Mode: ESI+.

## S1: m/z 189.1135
(189.114,100) (C10H13N4+ precursor)
(172.087,18) (C10H10N3+ (loss of NH3))
(160.921,5)
(148.087,23) (C8H10N3+ (loss of C2H3N))
(147.092,5) (C9H11N2+ (loss of CH2N2))
(77.006,4)
(71.970,4)
Interpretation: The ion is C10H13N4+. Retention time: 8.4 min.

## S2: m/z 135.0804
(135.081,100) (C9H11O+ precursor)
(118.967,4)
(117.070,28) (C9H9+ (loss of H2O))
(115.054,23)
(109.076,35)
(109.065,7) (C7H9O+ (loss of C2H2))
(107.085,94) (C8H11+ (loss of CO))
(107.049,9) (C7H7O+ (loss of C2H4))
(105.070,32) (C8H9+ (loss of CH2O))
(100.006,13)
(96.068,6)
(95.061,8)
(94.900,25)
(94.065,8)
(93.070,14) (C7H9+ (loss of C2H2O))
(91.054,48) (C7H7+ (loss of C2H4O))
(91.001,25)
(79.054,52) (C6H7+ (loss of C3H4O))
(69.034,9) (C4H5O+ (loss of C5H6))
(65.039,4) (C5H5+ (loss of C4H6O))
(55.018,15) (C3H3O+ (loss of C6H8))
(53.039,4) (C4H5+ (loss of C5H6O))
Interpretation: The ion is C9H11O+. Retention time: 8.5 min.

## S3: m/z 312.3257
(312.326,100) (C20H42NO+ precursor)
(192.083,1)
(130.123,1) (C7H16NO+ (loss of C13H26))
(116.107,2) (C6H14NO+ (loss of C14H28))
(102.092,1) (C5H12NO+)
(52.957,1)
Interpretation: C20H42NO+; most likely C20H41NO as [M+H]+. No structure assigned. Retention time: 8.8 min.
Chance of each structure for C20H41NO [M+H]+: 2,6-dimethyl-4-tetradecylmorpholine, CCCCCCCCCCCCCCN1CC(C)OC(C)C1: 0.40 | other: 0.60

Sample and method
Sample origin: Mus musculus
Instrument: Q Exactive
Study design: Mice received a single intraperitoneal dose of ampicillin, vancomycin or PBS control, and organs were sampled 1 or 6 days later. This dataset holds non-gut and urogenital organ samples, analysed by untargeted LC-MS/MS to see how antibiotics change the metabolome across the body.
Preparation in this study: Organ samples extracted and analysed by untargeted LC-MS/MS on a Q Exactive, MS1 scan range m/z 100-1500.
Run details: sex: female
Dataset: ABX 3D Mouse Plates 22-28
Accession: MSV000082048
